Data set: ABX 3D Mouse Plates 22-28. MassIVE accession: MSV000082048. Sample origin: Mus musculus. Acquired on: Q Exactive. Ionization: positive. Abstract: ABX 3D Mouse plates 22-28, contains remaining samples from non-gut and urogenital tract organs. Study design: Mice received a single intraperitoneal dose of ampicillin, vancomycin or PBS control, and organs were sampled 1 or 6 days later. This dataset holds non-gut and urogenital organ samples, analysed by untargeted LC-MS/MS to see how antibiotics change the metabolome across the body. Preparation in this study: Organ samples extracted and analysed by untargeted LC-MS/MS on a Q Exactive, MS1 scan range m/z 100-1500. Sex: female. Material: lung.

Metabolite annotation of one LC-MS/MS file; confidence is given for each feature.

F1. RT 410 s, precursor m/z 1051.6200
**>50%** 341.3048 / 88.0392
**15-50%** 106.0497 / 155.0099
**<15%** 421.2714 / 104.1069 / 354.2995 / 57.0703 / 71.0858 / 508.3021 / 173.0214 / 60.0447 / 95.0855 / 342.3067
Composition C48H97N2O18P2+; not identified further.
Peak assignments: 57.0703 C4H9+; 60.0447 C2H6NO+; 71.0858 C5H11+; 88.0392 C3H6NO2+; 104.1069 C5H14NO+; 106.0497 C3H8NO3+; 155.0099 C3H8O5P+; 173.0214 C3H10O6P+; 341.3048 C21H41O3+; 354.2995 C21H40NO3+; 508.3021 C24H47NO8P+

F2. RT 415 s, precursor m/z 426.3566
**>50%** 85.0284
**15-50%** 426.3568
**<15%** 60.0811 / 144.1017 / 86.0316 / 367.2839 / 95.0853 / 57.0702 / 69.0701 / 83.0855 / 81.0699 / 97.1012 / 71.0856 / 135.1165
Composition C25H48NO4+; not identified further. Class: Fatty Acyls.
Peak assignments: 60.0811 C3H10N+; 85.0284 C4H5O2+; 426.3568 precursor

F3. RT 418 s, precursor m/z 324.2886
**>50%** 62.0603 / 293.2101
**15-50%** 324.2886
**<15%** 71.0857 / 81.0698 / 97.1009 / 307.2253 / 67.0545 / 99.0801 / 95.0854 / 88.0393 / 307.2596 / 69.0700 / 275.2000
Level 3: NAE 18:2 | C20H37NO2 | [M+H]+.
Peak assignments: 62.0603 C2H8NO+; 67.0545 C5H7+; 69.0700 C5H9+; 71.0857 C5H11+; 81.0698 C6H9+; 88.0393 C3H6NO2+; 95.0854 C7H11+; 97.1009 C7H13+; 99.0801 C6H11O+; 324.2886 precursor

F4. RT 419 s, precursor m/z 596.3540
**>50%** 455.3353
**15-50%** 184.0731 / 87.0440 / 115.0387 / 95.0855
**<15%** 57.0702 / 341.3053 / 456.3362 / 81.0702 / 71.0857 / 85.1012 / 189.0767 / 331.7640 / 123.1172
Composition C28H55NO10P+; not identified further.
Peak assignments: 57.0702 C4H9+; 71.0857 C5H11+; 81.0702 C6H9+; 85.1012 C6H13+; 87.0440 C4H7O2+; 95.0855 C7H11+; 115.0387 C5H7O3+; 123.1172 C9H15+; 184.0731 C5H15NO4P+; 341.3053 C21H41O3+; 455.3353 C26H47O6+

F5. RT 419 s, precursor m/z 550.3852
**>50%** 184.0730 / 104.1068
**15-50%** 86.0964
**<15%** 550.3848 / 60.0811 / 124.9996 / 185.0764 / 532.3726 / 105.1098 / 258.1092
Level 3: LPC 20:1 | C28H56NO7P | [M+H]+.
Peak assignments: 60.0811 C3H10N+; 86.0964 C5H12N+; 104.1068 C5H14NO+; 124.9996 C2H6O4P+; 184.0730 C5H15NO4P+; 550.3848 precursor

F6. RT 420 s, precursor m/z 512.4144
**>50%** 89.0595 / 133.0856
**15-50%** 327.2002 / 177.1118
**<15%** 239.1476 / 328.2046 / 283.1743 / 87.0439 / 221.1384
Likely formula C26H54O8 ([M+NH4]+, ion C26H58NO8+). Class: Organooxygen compounds.
Ranked candidates for C26H54O8 [M+NH4]+: 0.30 Dodecylheptaglycol, CCCCCCCCCCCCOCCOCCOCCOCCOCCOCCOCCO; 0.05 CCCCCCCCCCC(C)OCCOCCOCCOCCOCCOCCOCCO (in silico); 0.65 other
Peak assignments: 89.0595 C4H9O2+; 133.0856 C6H13O3+; 177.1118 C8H17O4+; 327.2002 C14H31O8+

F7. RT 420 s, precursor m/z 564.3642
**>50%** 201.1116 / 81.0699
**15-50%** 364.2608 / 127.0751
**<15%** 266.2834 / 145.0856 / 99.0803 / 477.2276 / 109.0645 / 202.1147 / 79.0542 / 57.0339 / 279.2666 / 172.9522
Lipid PE 23:1 (C28H54NO8P, [M+H]+); chains and positions are not fixed.
Peak assignments: 57.0339 C3H5O+; 79.0542 C6H7+; 81.0699 C6H9+; 99.0803 C6H11O+; 109.0645 C7H9O+; 127.0751 C7H11O2+; 145.0856 C7H13O3+; 201.1116 C10H17O4+; 266.2834 C18H36N+; 364.2608 C18H39NO4P+

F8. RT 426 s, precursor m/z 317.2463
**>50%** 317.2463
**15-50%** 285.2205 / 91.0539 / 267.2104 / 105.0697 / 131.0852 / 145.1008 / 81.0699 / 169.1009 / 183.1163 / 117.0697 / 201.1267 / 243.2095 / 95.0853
Composition C21H33O2+; not identified further.
Peak assignments: 81.0699 C6H9+; 91.0539 C7H7+; 95.0853 C7H11+; 105.0697 C8H9+; 117.0697 C9H9+; 131.0852 C10H11+; 145.1008 C11H13+; 169.1009 C13H13+; 201.1267 C14H17O+; 243.2095 C18H27+; 267.2104 C20H27+; 285.2205 C20H29O+; 317.2463 precursor

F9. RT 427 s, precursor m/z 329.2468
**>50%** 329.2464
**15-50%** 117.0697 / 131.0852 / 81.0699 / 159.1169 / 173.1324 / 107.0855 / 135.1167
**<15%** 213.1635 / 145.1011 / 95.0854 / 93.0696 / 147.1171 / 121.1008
Composition C22H33O2+; not identified further.
Peak assignments: 81.0699 C6H9+; 93.0696 C7H9+; 95.0854 C7H11+; 107.0855 C8H11+; 117.0697 C9H9+; 121.1008 C9H13+; 131.0852 C10H11+; 135.1167 C10H15+; 145.1011 C11H13+; 147.1171 C11H15+; 159.1169 C12H15+; 173.1324 C13H17+; 213.1635 C16H21+; 329.2464 precursor

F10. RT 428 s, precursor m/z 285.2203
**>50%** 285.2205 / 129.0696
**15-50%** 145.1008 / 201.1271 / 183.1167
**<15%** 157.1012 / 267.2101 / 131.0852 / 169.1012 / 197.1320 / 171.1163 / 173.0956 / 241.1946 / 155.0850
Composition C20H29O+; not identified further.
Peak assignments: 129.0696 C10H9+; 131.0852 C10H11+; 145.1008 C11H13+; 155.0850 C12H11+; 157.1012 C12H13+; 169.1012 C13H13+; 171.1163 C13H15+; 173.0956 C12H13O+; 183.1167 C14H15+; 197.1320 C15H17+; 201.1271 C14H17O+; 241.1946 C18H25+; 267.2101 C20H27+; 285.2205 precursor

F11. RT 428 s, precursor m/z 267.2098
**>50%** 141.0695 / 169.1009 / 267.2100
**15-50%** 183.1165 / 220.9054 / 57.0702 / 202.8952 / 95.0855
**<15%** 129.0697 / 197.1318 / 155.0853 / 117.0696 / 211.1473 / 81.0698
Composition C20H27+; not identified further.
Peak assignments: 57.0702 C4H9+; 81.0698 C6H9+; 95.0855 C7H11+; 117.0696 C9H9+; 129.0697 C10H9+; 141.0695 C11H9+; 155.0853 C12H11+; 169.1009 C13H13+; 183.1165 C14H15+; 197.1318 C15H17+; 211.1473 C16H19+; 267.2100 precursor

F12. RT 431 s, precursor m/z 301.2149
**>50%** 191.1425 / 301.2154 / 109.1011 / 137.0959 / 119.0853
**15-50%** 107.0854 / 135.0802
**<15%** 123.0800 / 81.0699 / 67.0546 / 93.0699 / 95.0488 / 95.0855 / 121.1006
Composition C20H29O2+; not identified further.
Peak assignments: 67.0546 C5H7+; 81.0699 C6H9+; 93.0699 C7H9+; 95.0488 C6H7O+; 95.0855 C7H11+; 107.0854 C8H11+; 109.1011 C8H13+; 119.0853 C9H11+; 121.1006 C9H13+; 123.0800 C8H11O+; 135.0802 C9H11O+; 137.0959 C9H13O+; 191.1425 C13H19O+; 301.2154 precursor
